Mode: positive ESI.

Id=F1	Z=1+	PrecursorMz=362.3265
88.0757;10.5 <C4H10NO+>
102.0913;9.5 <C5H12NO+>
256.2635;81.8 <C16H34NO+>
344.3161;8.2 <C20H42NO3+ (H2O lost)>
362.3265;100.0 <precursor>
Assignment: Likely formula C20H43NO4 ([M+H]+, ion C20H44NO4+). Estimated probability 0.98. Elutes at 8.6 min.
Chance of each structure for C20H43NO4 [M+H]+: CCCCCCCCCCCCN(CCO)CCOCCOCCO (in silico): 15%; CCCCCCCCCCCCN(CCOCCO)CCOCCO: 6%; not listed: 79%

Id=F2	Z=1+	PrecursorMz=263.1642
107.0856;5.5 <C8H11+>
119.0856;8.7 <C9H11+>
133.1013;8.3 <C10H13+>
135.0806;6.1 <C9H11O+>
143.0857;5.2 <C11H11+>
145.1013;5.3 <C11H13+>
147.0805;12.2 <C10H11O+>
157.1014;6.2 <C12H13+>
159.1172;6.9 <C12H15+>
161.0963;10.9 <C11H13O+>
185.1324;6.0 <C14H17+ (C2H6O3 lost)>
189.0910;8.1 <C12H13O2+ (C4H10O lost)>
203.1070;5.9 <C13H15O2+ (C3H8O lost)>
203.1432;10.2 <C14H19O+ (C2H4O2 lost)>
207.1015;9.0
245.1173;10.7
245.1538;13.5 <C16H21O2+ (H2O lost)>
263.1643;100.0 <precursor>
Assignment: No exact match. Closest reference: parthenolide, C=C1C(=O)OC2C1CCC(C)=CCCC1(C)OC21 ([M+H]+ 249.1485), shifted by +14.0157 (+CH2). (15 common, 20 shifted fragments) So [M+H]+ of C16H22O3. The scaffold is a hypothesis. Elutes at 7.6 min.

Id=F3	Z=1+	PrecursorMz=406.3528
132.1020;4.7 <C6H14NO2+>
146.1176;6.0 <C7H16NO2+>
300.2898;53.3 <C18H38NO2+>
344.3161;24.9 <C20H42NO3+ (C2H6O2 lost)>
406.3528;100.0 <precursor>
Assignment: The ion is C22H48NO5+. Estimated probability 0.99. Elutes at 8.7 min.

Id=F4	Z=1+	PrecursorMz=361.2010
81.0700;7.3 <C6H9+>
95.0857;5.6 <C7H11+>
99.0441;9.3 <C5H7O2+>
107.0853;5.7 <C8H11+>
119.0857;5.9 <C9H11+>
127.0390;100.0 <C6H7O3+>
129.0183;10.3 <C5H5O4+>
145.1009;5.6 <C11H13+>
159.1172;10.8 <C12H15+>
171.1170;6.2 <C13H15+>
255.1018;6.0
269.1540;19.9 <C18H21O2+ (C3H8O3 lost)>
273.1124;12.7 <C16H17O4+ (C5H12O lost)>
311.1643;8.8 <C20H23O3+ (CH6O2 lost)>
325.1794;5.8 <C21H25O3+ (2 H2O lost)>
329.1749;24.2 <C20H25O4+ (CH4O lost)>
343.1905;11.0 <C21H27O4+ (H2O lost)>
361.2011;84.9 <precursor>
Assignment: The ion is C21H29O5+. Estimated probability 1.00. Elutes at 8.6 min.

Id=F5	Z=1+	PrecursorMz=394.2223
81.0701;18.2 <C6H9+>
107.0857;18.6 <C8H11+>
119.0855;18.5 <C9H11+>
171.1167;18.2 <C13H15+>
281.1536;18.5 <C19H21O2+>
285.1848;24.7 <C19H25O2+>
299.1643;30.4 <C19H23O3+ (C2H9NO3 lost)>
313.1801;45.3 <C20H25O3+ (CH7NO3 lost)>
317.1753;24.1 <C19H25O4+ (C2H7NO2 lost)>
327.1592;20.2 <C20H23O4+ (CH9NO2 lost)>
331.1544;18.4 <C19H23O5+ (C2H9NO lost)>
331.1907;49.4 <C20H27O4+ (CH5NO2 lost)>
341.1749;43.7 <C21H25O4+ (2 H2O + NH3 lost)>
345.1704;26.1 <C20H25O5+ (CH7NO lost)>
359.1853;100.0 <C21H27O5+ (H2O + NH3 lost)>
377.1580;32.2
377.1962;82.0 <C21H29O6+ (NH3 lost)>
394.2249;20.3 <precursor>
Assignment: Likely formula C21H28O6 ([M+NH4]+, ion C21H32NO6+). Estimated probability 0.96. Elutes at 8.3 min.

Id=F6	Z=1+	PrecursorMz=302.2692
88.0758;36.1 <C4H10NO+>
116.0707;3.5 <C5H10NO2+>
134.0813;5.7 <C5H12NO3+>
242.2480;33.7 <C15H32NO+ (C2H4O2 lost)>
284.2595;3.6 <C17H34NO2+ (H2O lost)>
302.2693;100.0 <precursor>
Assignment: The ion is C17H36NO3+. Class: Carboxylic acids and derivatives. Estimated probability 1.00. Elutes at 9.1 min.

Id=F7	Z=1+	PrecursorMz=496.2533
89.0598;13.8 <C4H9O2+>
93.0701;9.3 <C7H9+>
95.0855;8.6 <C7H11+>
99.0441;14.3 <C5H7O2+>
107.0856;11.0 <C8H11+>
109.0650;8.4 <C7H9O+>
109.1013;9.5 <C8H13+>
119.0488;9.5 <C8H7O+>
131.0857;8.1 <C10H11+>
133.0865;9.1 <C6H13O3+>
135.0805;100.0 <C9H11O+>
145.1011;8.7 <C11H13+>
159.1173;9.0 <C12H15+>
161.0959;8.9 <C11H13O+>
192.1382;30.8 <C12H18NO+>
267.1383;17.9 <C18H19O2+>
443.2068;8.6 <C25H31O7+ (2 H2O + NH3 lost)>
461.2196;14.3
Assignment: The ion is C25H38NO9+. Estimated probability 0.97. Elutes at 7.9 min.

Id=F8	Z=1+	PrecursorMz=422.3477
88.0758;7.1 <C4H10NO+>
102.0914;6.2 <C5H12NO+>
132.1019;2.8 <C6H14NO2+>
146.1178;3.6 <C7H16NO2+>
228.2325;59.0 <C14H30NO+>
272.2587;34.9 <C16H34NO2+>
323.1643;2.5
327.1590;2.7
341.1749;3.4
359.1855;4.0
360.3115;10.1 <C20H42NO4+ (C2H6O2 lost)>
369.1684;3.0
387.1801;7.8
404.3374;10.2 <C22H46NO5+ (H2O lost)>
405.1916;6.1
422.3479;100.0 <precursor>
Assignment: Likely formula C22H47NO6 ([M+H]+, ion C22H48NO6+). Estimated probability 0.75. Elutes at 7.6 min.

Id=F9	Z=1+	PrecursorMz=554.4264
84.0809;3.1 <C5H10N+>
86.0967;3.4 <C5H12N+>
89.0599;6.1 <C4H9O2+>
95.0855;1.9 <C7H11+>
114.0914;4.2 <C6H12NO+>
121.1013;1.9 <C9H13+>
184.2062;3.2 <C12H26N+>
210.2220;2.9 <C14H28N+>
212.2379;3.8 <C14H30N+>
228.2323;10.2 <C14H30NO+>
272.2588;9.5 <C16H34NO2+>
316.2851;4.7 <C18H38NO3+>
360.3111;38.9 <C20H42NO4+>
404.3374;31.1 <C22H46NO5+>
492.3917;2.0
519.2739;2.0
536.4149;2.1 <C28H58NO8+ (H2O lost)>
554.4268;100.0 <precursor>
Assignment: Likely formula C28H59NO9 ([M+H]+, ion C28H60NO9+). Estimated probability 0.77. Elutes at 7.7 min.
Chance of each structure for C28H59NO9 [M+H]+: CCCCCCCCCCN(CCOCCOCCOCCO)CCOCCOCCOCCOCCO (in silico): 21%; not listed: 79%

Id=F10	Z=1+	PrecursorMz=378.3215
86.0602;3.4 <C4H8NO+>
88.0758;7.5 <C4H10NO+>
89.0598;3.1
100.0757;2.4 <C5H10NO+>
104.0707;3.6 <C4H10NO2+>
129.0186;1.4
176.1281;2.5 <C8H18NO3+>
184.1697;6.1 <C11H22NO+>
210.1338;3.0 <C8H20NO5+>
242.2480;28.0 <C15H32NO+>
254.2472;1.6
315.1956;1.3
330.3005;10.2 <C19H40NO3+ (CH4O2 lost)>
343.1910;2.9
360.3112;1.4 <C20H42NO4+ (H2O lost)>
361.1644;1.9
361.2022;2.3
378.3216;100.0 <precursor>
Assignment: The ion is C20H44NO5+. Estimated probability 0.98. Elutes at 8.7 min.

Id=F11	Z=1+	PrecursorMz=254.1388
117.0699;22.4 <C9H9+>
119.0856;6.4 <C9H11+>
145.0648;80.9 <C10H9O+>
163.0754;17.6 <C10H11O2+ (C3H9NO2 lost)>
173.0598;88.6 <C11H9O2+ (C2H11NO2 lost)>
177.0911;95.7 <C11H13O2+ (C2H7NO2 lost)>
205.0860;100.0 <C12H13O3+ (CH7NO lost)>
237.1123;32.6 <C13H17O4+ (NH3 lost)>
254.1390;4.9 <precursor>
Assignment: The ion is C13H20NO4+. Estimated probability 1.00. Elutes at 8.5 min.

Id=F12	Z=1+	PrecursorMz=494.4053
83.0493;56.5 <C5H7O+>
87.0441;12.8 <C4H7O2+>
88.0757;2.7 <C4H10NO+>
89.0597;3.2
101.0598;23.6 <C5H9O2+>
105.0544;2.4 <C4H9O3+>
114.0915;4.0 <C6H12NO+>
132.1019;13.5 <C6H14NO2+>
155.0705;10.5 <C8H11O3+>
169.0860;14.2 <C9H13O3+>
173.0809;4.4 <C8H13O4+>
187.0965;6.5 <C9H15O4+>
205.1064;2.4 <C9H17O5+>
256.2636;10.0 <C16H34NO+>
273.1327;4.6
291.1441;2.6
494.4055;100.0 <precursor>
Assignment: The ion is C26H56NO7+. Estimated probability 0.90. Elutes at 8.6 min.

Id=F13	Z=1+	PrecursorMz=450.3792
88.0758;7.8 <C4H10NO+>
102.0914;6.4 <C5H12NO+>
132.1019;3.3 <C6H14NO2+>
146.1176;4.2 <C7H16NO2+>
256.2636;60.8 <C16H34NO+>
300.2898;36.0 <C18H38NO2+>
388.3422;11.3 <C22H46NO4+ (C2H6O2 lost)>
432.3685;9.6 <C24H50NO5+ (H2O lost)>
450.3792;100.0 <precursor>
Assignment: Likely formula C24H51NO6 ([M+H]+, ion C24H52NO6+). Estimated probability 0.96. Elutes at 8.8 min.
Chance of each structure for C24H51NO6 [M+H]+: CCCCCCCCCCCCN(CCOCCOCCO)CCOCCOCCO: 16%; CCCCCCCCCCCCN(CCOCCO)CCOCCOCCOCCO (in silico): 15%; not listed: 69%

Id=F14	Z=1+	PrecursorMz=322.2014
83.0493;5.0
119.0856;9.3 <C9H11+>
187.1120;8.7 <C13H15O+>
189.1279;4.3 <C13H17O+>
227.1433;7.6 <C16H19O+ (C2H9NO3 lost)>
241.1588;6.7 <C17H21O+ (CH7NO3 lost)>
259.1697;4.9 <C17H23O2+ (CH5NO2 lost)>
269.1537;6.7 <C18H21O2+ (2 H2O + NH3 lost)>
287.1645;100.0 <C18H23O3+ (H2O + NH3 lost)>
305.1748;28.2 <C18H25O4+ (NH3 lost)>
322.2017;14.8 <precursor>
Assignment: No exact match. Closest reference: Psilostachyin B, C=C1C(=O)OC2C1CCC(C)=C1CCC(=O)OC12C ([M+NH4]+ 280.1543), shifted by +42.0470 (+C3H6). (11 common, 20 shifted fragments) So [M+NH4]+ of C18H24O4. The link is tentative. Elutes at 8.6 min.

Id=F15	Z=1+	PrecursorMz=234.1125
91.0542;5.1 <C7H7+>
100.0394;18.2 <C4H6NO2+>
105.0697;4.8 <C8H9+>
107.0493;12.3 <C7H7O+>
117.0700;8.8 <C9H9+>
131.0490;4.3 <C9H7O+>
133.0650;5.9
135.0805;78.9 <C9H11O+ (C4H5NO2 lost)>
143.0857;6.4 <C11H11+ (C2H5NO3 lost)>
145.0649;15.7 <C10H9O+ (C3H7NO2 lost)>
145.1013;20.9 <C11H13+ (C2H3NO3 lost)>
147.0806;23.7 <C10H11O+ (C3H5NO2 lost)>
155.0857;11.7 <C12H11+ (CH5NO3 lost)>
161.0962;37.9 <C11H13O+ (C2H3NO2 lost)>
173.0962;100.0 <C12H13O+ (CH3NO2 lost)>
174.1362;4.6
217.1072;8.4
234.1124;84.0 <precursor>
Assignment: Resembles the [M+H]+ spectrum of Metaxalone (Cc1cc(C)cc(OCC2CNC(=O)O2)c1, m/z 222.1125); the precursor differs by +C. 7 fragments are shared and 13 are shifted. Formula C13H15NO3, [M+H]+. The scaffold is a hypothesis. Elutes at 8.2 min.

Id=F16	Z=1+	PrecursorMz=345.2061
95.0856;8.2 <C7H11+>
105.0700;15.5 <C8H9+>
107.0855;7.2 <C8H11+>
119.0856;8.0 <C9H11+>
121.1011;11.2 <C9H13+>
133.0651;9.3 <C9H9O+>
133.1012;7.9 <C10H13+>
137.0962;9.0 <C9H13O+>
161.0962;7.3 <C11H13O+>
165.0912;100.0 <C10H13O2+>
211.1118;7.5 <C15H15O+>
229.1227;7.3 <C15H17O2+>
253.1591;8.7 <C18H21O+ (C3H8O3 lost)>
257.1168;8.2 <C16H17O3+ (C5H12O lost)>
309.1851;8.1 <C21H25O2+ (2 H2O lost)>
313.1801;9.6 <C20H25O3+ (CH4O lost)>
327.1960;12.9 <C21H27O3+ (H2O lost)>
345.2067;92.6 <precursor>
Assignment: The ion is C21H29O4+. Estimated probability 1.00. Elutes at 9.0 min.

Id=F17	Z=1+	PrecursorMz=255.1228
81.0701;6.0 <C6H9+>
93.0701;7.1 <C7H9+>
95.0856;7.9 <C7H11+>
107.0856;49.1 <C8H11+>
109.1013;6.6 <C8H13+>
121.0649;13.2 <C8H9O+>
121.1012;7.2 <C9H13+>
135.0805;100.0 <C9H11O+>
137.0964;5.4 <C9H13O+>
149.0600;12.2 <C9H9O2+>
159.1171;7.0 <C12H15+ (CH4O5 lost)>
163.0755;74.0 <C10H11O2+ (C3H8O3 lost)>
167.1069;5.4 <C10H15O2+ (C3H4O3 lost)>
177.1275;5.9 <C12H17O+ (CH2O4 lost)>
195.1017;31.4 <C11H15O3+ (C2H4O2 lost)>
195.1378;8.0
205.1222;5.3
237.1466;5.2
Assignment: The ion is C13H19O5+. Estimated probability 1.00. Elutes at 9.0 min.

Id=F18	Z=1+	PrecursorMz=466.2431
95.0856;10.1 <C7H11+>
107.0856;10.8 <C8H11+>
119.0858;12.0 <C9H11+>
121.1013;10.7 <C9H13+>
135.0805;74.0 <C9H11O+>
149.0960;10.6 <C10H13O+>
173.0968;10.8 <C12H13O+>
209.1173;100.0 <C12H17O3+>
275.2482;21.9
371.1868;11.1
385.1997;16.6
386.2962;69.0
399.1819;10.2
403.2165;12.2
413.1899;13.8
413.2359;10.9
431.2063;29.1 <C24H31O7+ (H2O + NH3 lost)>
449.2207;12.1
Assignment: Likely formula C24H32O8 ([M+NH4]+, ion C24H36NO8+). Estimated probability 0.95. Elutes at 8.0 min.

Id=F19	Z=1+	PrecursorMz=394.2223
81.0701;20.0 <C6H9+>
133.1009;17.6 <C10H13+>
271.1695;21.0 <C18H23O2+>
285.1853;24.2 <C19H25O2+>
295.1693;21.2 <C20H23O2+ (CH9NO4 lost)>
299.1284;17.7 <C18H19O4+ (C3H13NO2 lost)>
299.1649;29.0 <C19H23O3+ (C2H9NO3 lost)>
313.1437;17.0 <C19H21O4+ (C2H11NO2 lost)>
313.1800;49.3 <C20H25O3+ (CH7NO3 lost)>
317.1388;16.0 <C18H21O5+ (C3H11NO lost)>
317.1754;19.9 <C19H25O4+ (C2H7NO2 lost)>
331.1536;31.2 <C19H23O5+ (C2H9NO lost)>
331.1910;52.0 <C20H27O4+ (CH5NO2 lost)>
341.1754;48.3 <C21H25O4+ (2 H2O + NH3 lost)>
359.1487;27.0
359.1854;100.0 <C21H27O5+ (H2O + NH3 lost)>
377.1587;40.9
377.1965;86.2 <C21H29O6+ (NH3 lost)>
Assignment: Likely formula C21H28O6 ([M+NH4]+, ion C21H32NO6+). Estimated probability 0.97. Elutes at 7.9 min.

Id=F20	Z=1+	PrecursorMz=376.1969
83.0494;100.0 <C5H7O+>
87.0442;21.0 <C4H7O2+>
95.0856;5.1 <C7H11+>
101.0598;15.9 <C5H9O2+>
113.0963;4.1 <C7H13O+>
155.0704;67.1 <C8H11O3+>
169.0861;28.3 <C9H13O3+>
173.0811;11.8 <C8H13O4+>
255.1228;7.3 <C13H19O5+>
259.1172;11.8 <C12H19O6+>
273.1327;6.1 <C13H21O6+>
277.2165;4.7
295.2272;13.2
313.1800;4.8
341.1750;5.4
359.1734;15.1
Assignment: Likely formula C17H26O8 ([M+NH4]+, ion C17H30NO8+). Estimated probability 0.99. Elutes at 9.2 min.

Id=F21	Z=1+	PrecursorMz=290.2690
184.2061;100.0 <C12H26N+>
290.2699;78.0 <precursor>
Assignment: Likely formula C16H35NO3 ([M+H]+, ion C16H36NO3+). Estimated probability 0.96. Elutes at 7.4 min.
Chance of each structure for C16H35NO3 [M+H]+: 2-[2-[2-(decylamino)ethoxy]ethoxy]ethanol, CCCCCCCCCCNCCOCCOCCO: 39%; not listed: 61%

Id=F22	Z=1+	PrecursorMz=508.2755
83.0493;100.0 <C5H7O+>
87.0442;9.0 <C4H7O2+>
101.0598;45.9 <C5H9O2+>
169.0863;15.1 <C9H13O3+>
183.1020;7.2 <C10H15O3+>
187.0966;8.3 <C9H15O4+>
287.1483;5.1 <C14H23O6+>
Assignment: Likely formula C23H38O11 ([M+NH4]+, ion C23H42NO11+). Estimated probability 0.96. Elutes at 9.1 min.

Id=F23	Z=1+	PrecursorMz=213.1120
79.0545;14.1 <C6H7+>
91.0543;5.1 <C7H7+>
93.0700;69.7 <C7H9+>
121.0649;100.0 <C8H9O+ (C3H8O3 lost)>
139.0755;12.0
153.0912;70.6 <C9H13O2+ (C2H4O2 lost)>
181.0861;20.4 <C10H13O3+ (CH4O lost)>
199.0968;4.5 <C10H15O4+ (CH2 lost)>
Assignment: Level 3: related to the [M+H-H2O]+ ion of Genipin, COC(=O)C1=COC(O)C2C(CO)=CCC12, with +H4 (+4.0313 Da). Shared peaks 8, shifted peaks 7. That gives C11H17O4+. Reads as four more hydrogens. The link is tentative. Elutes at 8.0 min.

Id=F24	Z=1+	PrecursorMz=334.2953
86.0602;3.8 <C4H8NO+>
88.0758;6.7 <C4H10NO+>
101.0599;4.4 <C5H9O2+>
104.0706;2.6 <C4H10NO2+>
111.0441;6.0 <C6H7O2+>
129.0548;4.4 <C6H9O3+>
135.1170;3.1 <C10H15+>
147.0652;2.9 <C6H11O4+>
153.1276;4.9 <C10H17O+>
166.1079;3.3 <C6H16NO4+>
171.1381;3.6 <C10H19O2+>
184.1697;17.7
242.2480;28.7 <C15H32NO+ (C3H8O3 lost)>
271.1696;2.7
286.2743;9.5 <C17H36NO2+ (CH4O2 lost)>
299.1599;3.8
317.1734;6.1
334.2956;100.0 <precursor>
Assignment: The ion is C18H40NO4+. Estimated probability 0.98. Elutes at 8.6 min.

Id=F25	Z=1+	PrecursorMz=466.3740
86.0966;2.3 <C5H12N+>
88.0757;2.4 <C4H10NO+>
114.0914;2.3 <C6H12NO+>
132.1022;2.5 <C6H14NO2+>
135.0806;2.1 <C9H11O+>
146.1177;4.0 <C7H16NO2+>
184.2061;2.4 <C12H26N+>
210.2217;2.2 <C14H28N+>
228.2324;15.0 <C14H30NO+>
272.2586;36.4 <C16H34NO2+>
316.2848;22.0 <C18H38NO3+>
360.3112;13.4 <C20H42NO4+>
386.2961;6.1
404.3374;8.5 <C22H46NO5+ (C2H6O2 lost)>
413.1943;2.5
431.2103;4.1
448.3636;2.9 <C24H50NO6+ (H2O lost)>
466.3742;100.0 <precursor>
Assignment: Best ion formula, uncertain: C24H52NO7+. Estimated probability 0.51. Elutes at 7.6 min.

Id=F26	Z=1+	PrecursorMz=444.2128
135.0805;5.3 <C9H11O+>
147.0805;4.0 <C10H11O+>
161.0962;6.2 <C11H13O+>
173.0963;19.1 <C12H13O+>
234.1127;100.0 <C13H16NO3+>
427.1866;27.0 <C23H27N2O6+ (NH3 lost)>
Assignment: The ion is C23H30N3O6+. Class: Benzene and substituted derivatives. Estimated probability 1.00. Elutes at 8.2 min.

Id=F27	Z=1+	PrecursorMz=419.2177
135.0804;22.5 <C9H11O+>
161.0962;5.1 <C11H13O+>
173.0962;16.6 <C12H13O+>
209.1172;25.9 <C12H17O3+>
234.1125;100.0 <C13H16NO3+>
Assignment: Likely formula C22H27NO6 ([M+NH4]+, ion C22H31N2O6+). Class: Benzene and substituted derivatives. Estimated probability 0.99. Elutes at 7.5 min.
Chance of each structure for C22H27NO6 [M+NH4]+: CC(C)(c1ccc(OCC(O)CO)cc1)c1ccc(OCC2CNC(=O)O2)cc1 (in silico): 19%; not listed: 81%

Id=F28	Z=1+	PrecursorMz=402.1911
100.0393;4.6 <C4H6NO2+>
135.0805;39.6 <C9H11O+>
145.1012;4.0 <C11H13+>
147.0804;6.7 <C10H11O+>
161.0962;9.9 <C11H13O+>
173.0962;28.8 <C12H13O+>
209.1173;26.2 <C12H17O3+>
234.1126;100.0 <C13H16NO3+>
Assignment: The ion is C22H28NO6+. Estimated probability 0.98. Elutes at 7.4 min.

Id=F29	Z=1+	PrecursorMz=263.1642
105.0699;6.9 <C8H9+>
107.0857;6.9 <C8H11+>
119.0856;8.9 <C9H11+>
121.1013;8.6 <C9H13+>
133.1012;8.3 <C10H13+>
147.0805;11.5 <C10H11O+>
157.1015;9.2 <C12H13+>
159.1171;9.8 <C12H15+>
161.0963;11.3 <C11H13O+>
185.0963;8.0
189.0909;9.7 <C12H13O2+ (C4H10O lost)>
203.1069;11.5
203.1433;11.7 <C14H19O+ (C2H4O2 lost)>
207.1016;8.5 <C12H15O3+ (C4H8 lost)>
217.1228;9.4
245.1170;10.1
245.1538;19.2 <C16H21O2+ (H2O lost)>
263.1643;100.0 <precursor>
Assignment: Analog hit: artemisinin | CC1CCC2C(C)C(=O)OC3OC4(C)CCC1C32OO4 | [M+H-H2O]+ | delta -1.9793 | +CH2 -O. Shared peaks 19, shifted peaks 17. Ion formula C16H23O3+. The scaffold is a hypothesis. Elutes at 8.2 min.

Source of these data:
Source given for the study: environmental samples
Mass spectrometer: Q Exactive
Study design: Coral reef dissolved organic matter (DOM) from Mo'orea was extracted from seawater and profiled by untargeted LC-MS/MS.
Method: Q Exactive LC-MS/MS, PPL extract
Material: seawater DOM (PPL extract)
Setting: coral reef, Mo'orea
Project: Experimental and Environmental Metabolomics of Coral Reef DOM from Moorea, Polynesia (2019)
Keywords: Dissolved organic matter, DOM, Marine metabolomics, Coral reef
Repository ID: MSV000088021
